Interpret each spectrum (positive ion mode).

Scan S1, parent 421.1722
strong (>30%): 287.1144 421.1721 [precursor]
medium (5-30%): 288.1180 241.0711 [C11H13O6+] 216.1154 242.0836 403.1560 260.1047
weak (<5%): 243.0896
C19H25N4O7+; most likely C19H24N4O7 as [M+H]+. No structure assigned. Class: Pteridines and derivatives. tR 3.5 min.
Candidates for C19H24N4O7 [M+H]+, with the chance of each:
- Cc1cc2nc3c(=O)[nH]c(=O)nc-3n(CC(O)C(O)C(O)CO)c2cc1CCCO (in silico), p=8%
- Cc1cc2nc3c(=O)n(C(C)O)c(=O)nc-3n(CC(O)C(O)C(O)CO)c2cc1C, p=4%
- not listed, p=88%

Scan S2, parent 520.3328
strong (>30%): 133.0857 [C6H13O3+ (*CCOCCOCCO)] 89.0604 [C4H9O2+ (*CCOCCO)] 177.1129 [C8H17O4+ (*CCOCCOCCOCCO)]
medium (5-30%): 503.3079 [C22H47O12+ (NH3 lost)] 358.1935 134.0894 221.1356 504.3127 459.2778 178.1156 86.0986 107.0714 [C4H11O3+ (*OCCOCCO)] 233.1292 520.3300 [precursor]
C22H46O12, seen as [M+NH4]+; assigned to undecaethylene glycol, OCCOCCOCCOCCOCCOCCOCCOCCOCCOCCOCCO. Class: Organooxygen compounds. tR 3.7 min.
Candidates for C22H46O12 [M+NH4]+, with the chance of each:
- undecaethylene glycol, OCCOCCOCCOCCOCCOCCOCCOCCOCCOCCOCCO, p=91%
- not listed, p=9%

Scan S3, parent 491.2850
strong (>30%): 233.1282 [C13H17N2O2+] 378.2033 [C19H28N3O5+] 136.0755 [C8H10NO+] 281.1502 [C14H21N2O4+] 261.1242 [C14H17N2O3+]
medium (5-30%): 211.1443 [C11H19N2O2+] 491.2851 [precursor] 379.2083 183.1488 [C10H19N2O+] 70.0656 [C4H8N+] 262.1281 227.1028 [C10H15N2O4+] 234.1312 120.0809 [C8H10N+]
C25H39N4O6+; most likely C25H38N4O6 as [M+H]+. No structure assigned. Class: Polypeptides. tR 3.8 min.
Candidates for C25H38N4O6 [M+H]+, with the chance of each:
- CCC(C)C(N)C(=O)N1CCCC1C(=O)NC(Cc1ccc(O)cc1)C(=O)NC(C(=O)O)C(C)C (in silico), p=11%
- CC(C)CC(N)C(=O)N1CCCC1C(=O)NC(Cc1ccc(O)cc1)C(=O)NC(C(=O)O)C(C)C (in silico), p=8%
- not listed, p=81%

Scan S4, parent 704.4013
strong (>30%): 226.1202 [C12H18O4+•] 520.2799 701.3954 521.2798
medium (5-30%): 389.1847 [C21H27NO6+•] 198.1226 [C7H14N6O+•] 702.4041 405.2175 [C25H29N2O3+] 503.2530 227.1213 295.1700 [C20H23O2+] 423.2203 [C15H31N6O8+] 115.0862 [C5H11N2O+] 573.3063
C34H54N7O9+; most likely C34H53N7O9 as [M+H]+. No structure assigned. Class: Polypeptides. tR 4.1 min.

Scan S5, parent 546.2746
strong (>30%): 183.1494 [C10H19N2O+] 342.1854 415.2344 [C22H31N4O4+] 211.1445 [C11H19N2O2+] 229.1006 546.2746 [precursor] 318.1816 [C17H24N3O3+] 201.1056 [C9H17N2OS+] 205.0976 [C11H13N2O2+] 104.0532 [C4H10NS+]
medium (5-30%): 188.0699 [C9H8N4O+•] 343.1872 181.0982 [C9H13N2O2+] 416.2365
C27H40N5O5S+; most likely C27H39N5O5S as [M+H]+. No structure assigned. tR 4.4 min.
Candidates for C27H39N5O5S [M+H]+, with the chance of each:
- CSCCC(N)C(=O)N1CCCC1C(=O)NC(CC(C)C)C(=O)NC(Cc1c[nH]c2ccccc12)C(=O)O (in silico), p=15%
- CCC(C)C(NC(=O)C1CCCN1C(=O)C(N)CCSC)C(=O)NC(Cc1c[nH]c2ccccc12)C(=O)O (in silico), p=7%
- not listed, p=78%

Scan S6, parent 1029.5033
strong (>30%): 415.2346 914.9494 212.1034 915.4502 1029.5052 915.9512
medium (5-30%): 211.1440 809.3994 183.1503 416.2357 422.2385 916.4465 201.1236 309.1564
No annotation. tR 4.5 min.

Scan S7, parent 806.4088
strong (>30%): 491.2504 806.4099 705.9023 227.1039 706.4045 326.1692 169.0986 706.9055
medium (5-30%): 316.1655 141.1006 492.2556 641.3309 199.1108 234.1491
Not annotated. tR 4.5 min.

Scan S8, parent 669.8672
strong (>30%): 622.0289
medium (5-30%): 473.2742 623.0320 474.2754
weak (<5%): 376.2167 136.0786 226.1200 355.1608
Not annotated. tR 4.5 min.

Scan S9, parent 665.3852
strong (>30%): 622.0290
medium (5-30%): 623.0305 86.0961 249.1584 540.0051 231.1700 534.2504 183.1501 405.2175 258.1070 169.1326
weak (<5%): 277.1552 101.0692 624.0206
Unassigned. tR 5.0 min.

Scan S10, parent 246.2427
strong (>30%): 246.2433 [precursor]
medium (5-30%): 228.2329 [C14H30NO+ (H2O lost)] 106.0867 [C4H12NO2+] 88.0781 102.0907 [C5H12NO+] 202.2163 [C12H28NO+ (C2H4O lost)]
weak (<5%): 70.0653 [C4H8N+] 229.2370
Composition C14H32NO2+; not identified further. tR 5.0 min.
Candidates, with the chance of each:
- 2-[decyl(2-hydroxyethyl)amino]ethanol, CCCCCCCCCCN(CCO)CCO as [M+H]+, p=43%
- Myristic acid, CCCCCCCCCCCCCC(=O)O as [M+NH4]+, p=12%
- not listed, p=45%

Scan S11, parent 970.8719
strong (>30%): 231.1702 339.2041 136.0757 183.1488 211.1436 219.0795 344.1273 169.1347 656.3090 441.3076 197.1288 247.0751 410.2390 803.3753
Unassigned. tR 5.6 min.

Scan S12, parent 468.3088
strong (>30%): 184.0735 [C5H15NO4P+]
medium (5-30%): 104.1077 [C5H14NO+] 468.3087 [precursor] 124.9999 [C2H6O4P+] 285.2425 [C17H33O3+] 185.0766
weak (<5%): 450.2985
Level 3: LPC 14:0 | C22H46NO7P | [M+H]+. tR 6.4 min.

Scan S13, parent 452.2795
strong (>30%): 311.2589 [C19H35O3+]
medium (5-30%): 312.2611 121.1019 [C9H13+] 81.0716 313.2623
[M+H]+ of LPE 16:1, C21H42NO7P (rule-based lipid annotation). tR 6.5 min.

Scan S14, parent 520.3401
strong (>30%): 184.0734 [C5H15NO4P+]
medium (5-30%): 520.3395 [precursor] 104.1072 [C5H14NO+] 124.9999 [C2H6O4P+] 185.0766
weak (<5%): 502.3305 [C26H49NO6P+ (H2O lost)] 86.0973
Lipid: LPC 18:2 (C26H50NO7P, [M+H]+). tR 6.8 min.

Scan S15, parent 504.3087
strong (>30%): 363.2901 [C23H39O3+] 364.2926
medium (5-30%): 119.0850 [C9H11+] 107.0863 [C8H11+] 184.0708 95.0863 [C7H11+] 332.2895 365.3006 81.0705 [C6H9+]
weak (<5%): 289.2510 109.1017
Composition C25H47NO7P+; not identified further. Class: Glycerophospholipids. tR 6.9 min.

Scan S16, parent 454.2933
strong (>30%): 313.2737 [C19H37O3+]
medium (5-30%): 314.2790 282.2792 [C18H36NO+] 451.2304 283.2830
weak (<5%): 95.0869
LPE 16:0, C21H44NO7P, [M+H]+; lysophosphatidylethanolamine by its class-specific fragments. tR 7.0 min.

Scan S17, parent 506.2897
strong (>30%): 365.2695 [C22H37O4+]
medium (5-30%): 366.2700 363.2918 [C23H39O3+] 279.0398 263.2390 332.3003
weak (<5%): 95.0878 367.2738 163.1468 119.0863 364.2946
Composition C24H45NO8P+; not identified further. Class: Glycerophospholipids. tR 7.0 min.

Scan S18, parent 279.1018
strong (>30%): 167.0853 [C13H11+] 195.0801 [C14H11O+ (C4H4O2 lost)] 178.0776 [C14H10+•] 177.0701 [C14H9+] 179.0852 [C14H11+] 223.0759 [C15H11O2+ (C3H4O lost)]
medium (5-30%): 205.0765 152.0636 165.0687 166.0775 [C13H10+•] 168.0893 194.0716 196.0829
weak (<5%): 224.0803
Composition C18H15O3+; not identified further. tR 7.0 min.
Candidates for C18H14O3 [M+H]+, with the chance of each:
- 2-ethoxy-3-phenylnaphthalene-1,4-dione, CCOC1=C(c2ccccc2)C(=O)c2ccccc2C1=O, p=29%
- not listed, p=71%

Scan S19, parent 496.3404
strong (>30%): 184.0734 [C5H15NO4P+]
medium (5-30%): 496.3401 [precursor] 104.1076 [C5H14NO+] 185.0762 125.0001 [C2H6O4P+] 313.2738 [C19H37O3+]
weak (<5%): 478.3304 [C24H49NO6P+ (H2O lost)] 86.0976
Level 3: LPC 16:0 | C24H50NO7P | [M+H]+. tR 7.0 min.

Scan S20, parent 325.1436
strong (>30%): 167.0854 [C13H11+] 195.0811 [C14H11O+] 223.0758 [C15H11O2+] 205.0662 [C15H9O+] 179.0860 [C14H11+]
medium (5-30%): 233.0599 178.0761 251.0705 [C16H11O3+ (C4H10O lost)] 177.0696 [C14H9+] 168.0882 196.0822 194.0732 [C14H10O+•] 129.0700 [C10H9+] 205.0992
C20H21O4+; most likely C20H20O4 as [M+H]+. No structure assigned. tR 7.1 min.
Candidates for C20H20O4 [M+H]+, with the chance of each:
- diethyl (E)-2,3-diphenylbut-2-enedioate, CCOC(=O)C(=C(C(=O)OCC)c1ccccc1)c1ccccc1, p=34%
- not listed, p=66%

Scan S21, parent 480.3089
strong (>30%): 339.2899 [C21H39O3+]
medium (5-30%): 340.2934 308.2945 [C20H38NO+]
weak (<5%): 155.0108 [C3H8O5P+] 265.2515 309.2992 341.2960
[M+H]+ of LPE 18:1, C23H46NO7P (rule-based lipid annotation). The chain is known only by its carbons and double bonds. tR 7.1 min.

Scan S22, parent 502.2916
strong (>30%): 459.2496 [C21H41NaO7P+ (C2H5N lost)] 460.2523 339.2879 [C19H40NaO3+]
medium (5-30%): 195.0046 502.2908 [precursor] 475.2083 441.2401 [C21H39NaO6P+ (C2H7NO lost)] 340.2975 120.9664
weak (<5%): 442.2416 379.2799 461.2549 146.0002 [C4H5NO3P+] 176.9925 [C3H7NaO5P+]
LPE 18:1, C23H46NO7P, [M+Na]+ (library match). Belongs to lysophosphatidylethanolamine. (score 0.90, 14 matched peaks). tR 7.1 min.

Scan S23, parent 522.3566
strong (>30%): 184.0736 [C5H15NO4P+]
medium (5-30%): 522.3554 [precursor] 104.1077 [C5H14NO+] 185.0764 125.0003 [C2H6O4P+]
weak (<5%): 339.2900 [C21H39O3+] 504.3459 [C26H51NO6P+ (H2O lost)] 86.0970 258.1101
lysophosphatidylcholine; LPC 18:1; C26H52NO7P; [M+H]+. Double-bond position and branching are not determined. tR 7.2 min.

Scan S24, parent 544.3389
strong (>30%): 485.2627 [C23H43NaO7P+ (C3H9N lost)] 486.2690
medium (5-30%): 104.1052 544.3397 [precursor] 339.2877 [C19H40NaO3+] 146.9823 [C2H5NaO4P+] 485.2009 340.2944 86.0967 [C5H12N+]
C26H52NNaO7P+; most likely C26H52NO7P as [M+Na]+. No structure assigned. Class: Glycerophospholipids. tR 7.2 min.

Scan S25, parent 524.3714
strong (>30%): 184.0736 [C5H15NO4P+]
medium (5-30%): 104.1076 [C5H14NO+] 524.3718 [precursor] 185.0762 125.0004 [C2H6O4P+] 86.0973 [C5H12N+] 341.3063 [C21H41O3+]
weak (<5%): 506.3615 [C26H53NO6P+ (H2O lost)] 258.1118
Lipid: LPC 18:0 (C26H54NO7P, [M+H]+). Branching and the place of the chain on the backbone are not determined. tR 7.7 min.

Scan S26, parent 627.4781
strong (>30%): 325.2350 [C17H34NaO4+]
medium (5-30%): 326.2384 322.2258 322.7279 624.0344
weak (<5%): 323.2549 [C18H36NaO3+]
Composition C34H68NaO8+; not identified further. Class: Glycerolipids. tR 7.7 min.

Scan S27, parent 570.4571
strong (>30%): 133.0863 [C6H13O3+] 89.0600 [C4H9O2+] 371.2291 [C16H35O9+] 177.1119 [C8H17O4+]
medium (5-30%): 134.0902 372.2267 221.1378 [C10H21O5+] 124.1113 570.4604 [precursor] 213.2214 [C14H29O+] 327.2033 [C14H31O8+] 354.2316 553.4300 [C29H61O9+ (NH3 lost)] 270.1687
C29H64NO9+; most likely C29H60O9 as [M+NH4]+. No structure assigned. Class: Organooxygen compounds. tR 8.1 min.
Candidates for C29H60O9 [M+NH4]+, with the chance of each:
- CCCCCCCCCCCC(C)OCCOCCOCCOCCOCCOCCOCCOCCO, p=26%
- CCCCCCCCCCCCCOCCOCCOCCOCCOCCOCCOCCOCCO, p=14%
- CCCCCCCCCCC(CC)OCCOCCOCCOCCOCCOCCOCCOCCO (in silico), p=4%
- CCCCCCC(CCCCCC)OCCOCCOCCOCCOCCOCCOCCOCCO (in silico), p=3%
- not listed, p=53%

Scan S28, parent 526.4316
strong (>30%): 133.0868 327.2008 [C14H31O8+] 89.0607 177.1121
medium (5-30%): 328.2044 283.1785 134.0887 509.4059 [C27H57O8+ (NH3 lost)] 239.1511 107.0689 221.1366 85.1046
weak (<5%): 90.0651 71.0864 [C5H11+]
C27H60NO8+; most likely C27H56O8 as [M+NH4]+. No structure assigned. Class: Organooxygen compounds. tR 8.1 min.
Candidates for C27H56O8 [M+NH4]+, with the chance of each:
- CCCCCCCCCCCCCOCCOCCOCCOCCOCCOCCOCCO, p=19%
- CCCCCCCCCCCC(C)OCCOCCOCCOCCOCCOCCOCCO (in silico), p=10%
- not listed, p=71%

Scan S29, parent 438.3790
strong (>30%): 133.0856 239.1505 [C10H23O6+] 89.0599
medium (5-30%): 337.2048 177.1143 333.1847 435.7878 123.0800 [C8H11O+]
C23H52NO6+; most likely C23H48O6 as [M+NH4]+. No structure assigned. Class: Organooxygen compounds. tR 8.2 min.
Candidates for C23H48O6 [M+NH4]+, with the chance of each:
- 2-[2-[2-[2-(2-tridecoxyethoxy)ethoxy]ethoxy]ethoxy]ethanol, CCCCCCCCCCCCCOCCOCCOCCOCCOCCO, p=14%
- CCCCCCCCCCCC(C)OCCOCCOCCOCCOCCO (in silico), p=9%
- CCCCCCCC(CCCCC)OCCOCCOCCOCCOCCO, p=3%
- not listed, p=74%

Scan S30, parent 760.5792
strong (>30%): 760.5806 [precursor] 177.1115 [C8H17O4+] 133.0866 [C6H13O3+] 257.2484 [C16H33O2+] 89.0610 169.1956 [C12H25+] 213.2231 117.0914 [C6H13O2+] 161.1175 [C8H17O3+] 301.2721
medium (5-30%): 365.1078 113.1315 743.5571 221.1413 [C13H19NO2+•]
Composition C38H82NO13+; not identified further. tR 8.2 min.

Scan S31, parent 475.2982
strong (>30%): 307.1102 [C16H20O4P+] 251.0470 [C12H12O4P+] 363.1725 [C20H28O4P+]
medium (5-30%): 364.1757 308.1141 252.0507 419.2362 [C24H36O4P+ (C4H8 lost)]
weak (<5%): 147.1167
C28H44O4P+; most likely C28H43O4P as [M+H]+. No structure assigned. Class: Organic phosphoric acids and derivatives. tR 8.3 min.
Candidates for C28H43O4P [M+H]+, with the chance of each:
- bis(2,4-ditert-butylphenyl) hydrogen phosphate, CC(C)(C)c1ccc(OP(=O)(O)Oc2ccc(C(C)(C)C)cc2C(C)(C)C)c(C(C)(C)C)c1, p=30%
- bis(2,6-ditert-butylphenyl) hydrogen phosphate, CC(C)(C)c1cccc(C(C)(C)C)c1OP(=O)(O)Oc1c(C(C)(C)C)cccc1C(C)(C)C, p=7%
- CC(C)(C)CC(C)(C)c1ccc(OP(=O)(O)Oc2ccc(C(C)(C)CC(C)(C)C)cc2)cc1, p=4%
- bis(3,5-ditert-butylphenyl) hydrogen phosphate, CC(C)(C)c1cc(OP(=O)(O)Oc2cc(C(C)(C)C)cc(C(C)(C)C)c2)cc(C(C)(C)C)c1, p=3%
- not listed, p=56%

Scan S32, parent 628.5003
strong (>30%): 133.0861 [C6H13O3+] 89.0606 [C4H9O2+] 169.1962 [C12H25+] 257.2470 [C16H33O2+] 177.1117 [C8H17O4+] 301.2746 [C18H37O3+] 213.2223 [C14H29O+] 628.5048 [precursor] 85.1021 [C6H13+] 113.1330 [C8H17+] 117.0910 [C6H13O2+]
medium (5-30%): 221.1384 [C10H21O5+] 127.1464 161.1203 [C11H15N+•]
Composition C32H70NO10+; not identified further. Class: Organooxygen compounds. tR 8.3 min.

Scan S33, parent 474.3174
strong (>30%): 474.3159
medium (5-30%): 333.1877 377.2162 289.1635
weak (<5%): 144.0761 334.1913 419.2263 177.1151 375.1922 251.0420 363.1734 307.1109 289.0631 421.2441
No annotation. tR 8.6 min.

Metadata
Source given for the study: food metagenome
Acquired on: maXis
Sample: material: cow milk, local, not pasteurized, etc. 2 day old; beverage category: milk_cow; extract: ethanol extraction; method: C18 RP-UHPLC, positive mode, Bruker maXis Impact
Data set: GFOP beverage
Repository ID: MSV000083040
